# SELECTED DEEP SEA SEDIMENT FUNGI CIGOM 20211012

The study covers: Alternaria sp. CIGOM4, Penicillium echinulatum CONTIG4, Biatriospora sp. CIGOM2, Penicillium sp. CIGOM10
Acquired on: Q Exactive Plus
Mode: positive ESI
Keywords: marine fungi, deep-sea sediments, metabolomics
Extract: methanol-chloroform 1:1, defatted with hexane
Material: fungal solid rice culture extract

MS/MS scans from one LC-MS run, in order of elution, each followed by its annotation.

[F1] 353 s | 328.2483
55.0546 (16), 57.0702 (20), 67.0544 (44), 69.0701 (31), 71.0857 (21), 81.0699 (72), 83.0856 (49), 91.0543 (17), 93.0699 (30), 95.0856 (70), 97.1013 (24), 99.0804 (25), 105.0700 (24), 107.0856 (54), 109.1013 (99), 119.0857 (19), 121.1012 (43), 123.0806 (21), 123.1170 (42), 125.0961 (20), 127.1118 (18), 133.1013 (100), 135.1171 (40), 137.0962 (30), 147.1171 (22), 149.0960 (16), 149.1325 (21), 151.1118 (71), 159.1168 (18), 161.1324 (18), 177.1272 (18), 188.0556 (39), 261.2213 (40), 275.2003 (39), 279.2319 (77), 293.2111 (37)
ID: Assigned ions: 133.1013 C10H13+, 109.1013 C8H13+, 81.0699 C6H9+. Composition C18H34NO4+; not identified further. Estimated probability 0.97.

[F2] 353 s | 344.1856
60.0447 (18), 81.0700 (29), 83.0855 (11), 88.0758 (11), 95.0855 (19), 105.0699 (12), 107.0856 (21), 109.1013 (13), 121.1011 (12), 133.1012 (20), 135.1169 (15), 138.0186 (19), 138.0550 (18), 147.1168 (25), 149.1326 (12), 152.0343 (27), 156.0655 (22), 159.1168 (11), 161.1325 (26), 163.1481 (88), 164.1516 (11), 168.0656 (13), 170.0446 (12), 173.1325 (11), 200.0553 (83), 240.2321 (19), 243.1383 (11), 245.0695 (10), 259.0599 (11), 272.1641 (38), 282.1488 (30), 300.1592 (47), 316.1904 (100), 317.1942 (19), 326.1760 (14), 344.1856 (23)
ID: Assigned ions: 316.1904 C19H26NO3+, 300.1592 C18H22NO3+, 163.1481 C12H19+. Composition C20H26NO4+; not identified further. Estimated probability 0.98.

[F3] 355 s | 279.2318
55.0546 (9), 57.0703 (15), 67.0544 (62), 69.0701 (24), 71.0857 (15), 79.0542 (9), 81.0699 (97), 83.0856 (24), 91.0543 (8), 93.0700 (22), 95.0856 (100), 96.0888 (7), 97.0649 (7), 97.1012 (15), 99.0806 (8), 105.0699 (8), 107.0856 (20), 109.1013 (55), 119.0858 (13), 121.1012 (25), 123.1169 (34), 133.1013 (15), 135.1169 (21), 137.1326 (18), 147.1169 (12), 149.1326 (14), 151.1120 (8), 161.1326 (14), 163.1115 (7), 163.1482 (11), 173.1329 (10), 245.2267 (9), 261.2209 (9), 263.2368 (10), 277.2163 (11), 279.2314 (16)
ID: Main product ions: 109.1013 C8H13+, 95.0856 C7H11+, 81.0699 C6H9+, 67.0544 C5H7+. Composition C18H31O2+; not identified further. Class: Fatty Acyls. Estimated probability 1.00. Co-elutes with F1, which gives this ion as a fragment: possibly formed in the source.

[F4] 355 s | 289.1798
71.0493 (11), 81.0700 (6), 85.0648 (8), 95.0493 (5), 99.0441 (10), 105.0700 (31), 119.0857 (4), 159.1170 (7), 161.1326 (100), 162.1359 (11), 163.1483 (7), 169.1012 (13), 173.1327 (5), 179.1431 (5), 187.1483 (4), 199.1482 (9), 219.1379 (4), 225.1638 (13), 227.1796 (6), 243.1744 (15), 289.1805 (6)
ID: Composition C18H25O3+; not identified further. Estimated probability 0.98.

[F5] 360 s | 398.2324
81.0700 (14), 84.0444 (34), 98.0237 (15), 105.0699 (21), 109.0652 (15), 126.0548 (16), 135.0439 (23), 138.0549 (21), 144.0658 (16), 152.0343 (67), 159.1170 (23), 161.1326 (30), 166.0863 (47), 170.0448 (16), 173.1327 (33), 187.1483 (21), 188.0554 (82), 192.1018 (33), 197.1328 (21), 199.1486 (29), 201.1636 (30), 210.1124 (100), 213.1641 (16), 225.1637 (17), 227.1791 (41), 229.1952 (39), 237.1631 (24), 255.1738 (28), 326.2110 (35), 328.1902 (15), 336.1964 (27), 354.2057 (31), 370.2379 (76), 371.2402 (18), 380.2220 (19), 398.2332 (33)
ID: Fragments: 370.2379 C23H32NO3+, 210.1124 C11H16NO3+. Composition C24H32NO4+; not identified further. Estimated probability 1.00.

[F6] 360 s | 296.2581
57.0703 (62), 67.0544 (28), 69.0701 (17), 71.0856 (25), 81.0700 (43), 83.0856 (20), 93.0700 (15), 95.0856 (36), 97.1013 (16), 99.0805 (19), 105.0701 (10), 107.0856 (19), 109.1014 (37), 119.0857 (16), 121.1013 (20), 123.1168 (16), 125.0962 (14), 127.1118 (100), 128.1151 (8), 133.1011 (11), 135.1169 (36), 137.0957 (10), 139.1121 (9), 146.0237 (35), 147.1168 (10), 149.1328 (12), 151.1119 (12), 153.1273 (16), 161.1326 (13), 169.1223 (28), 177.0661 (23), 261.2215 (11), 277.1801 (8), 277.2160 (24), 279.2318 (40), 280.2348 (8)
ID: Fragment formulas: 279.2318 C18H31O2+, 127.1118 C8H15O+, 81.0700 C6H9+, 57.0703 C4H9+. Composition C18H34NO2+; not identified further. Estimated probability 0.99.

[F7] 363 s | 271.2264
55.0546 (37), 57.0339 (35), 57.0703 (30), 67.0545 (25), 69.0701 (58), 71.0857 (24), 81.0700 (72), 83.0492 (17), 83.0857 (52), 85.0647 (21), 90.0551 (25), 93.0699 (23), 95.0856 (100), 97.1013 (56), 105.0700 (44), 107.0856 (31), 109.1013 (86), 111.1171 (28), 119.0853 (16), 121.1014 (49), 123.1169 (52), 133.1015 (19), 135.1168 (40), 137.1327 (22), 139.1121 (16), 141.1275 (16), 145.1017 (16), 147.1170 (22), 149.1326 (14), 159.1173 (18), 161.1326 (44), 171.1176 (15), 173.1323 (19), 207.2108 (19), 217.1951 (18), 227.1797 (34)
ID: Likely formula C16H30O3 ([M+H]+, ion C16H31O3+). Class: Fatty Acyls. Estimated probability 0.91.

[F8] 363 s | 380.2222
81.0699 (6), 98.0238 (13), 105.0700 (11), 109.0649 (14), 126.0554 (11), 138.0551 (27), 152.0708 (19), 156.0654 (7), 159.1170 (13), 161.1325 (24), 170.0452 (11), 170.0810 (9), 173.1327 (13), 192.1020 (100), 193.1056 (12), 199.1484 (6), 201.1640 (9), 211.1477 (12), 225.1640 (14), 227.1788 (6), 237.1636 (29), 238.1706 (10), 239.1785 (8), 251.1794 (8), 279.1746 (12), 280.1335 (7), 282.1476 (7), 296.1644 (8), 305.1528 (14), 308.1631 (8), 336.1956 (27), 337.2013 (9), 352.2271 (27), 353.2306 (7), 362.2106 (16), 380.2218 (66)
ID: Fragment formulas: 352.2271 C23H30NO2+, 336.1956 C22H26NO2+, 237.1636 C18H21+, 192.1020 C11H14NO2+, 152.0708 C8H10NO2+, 138.0551 C7H8NO2+. Composition C24H30NO3+; not identified further. Estimated probability 0.97.
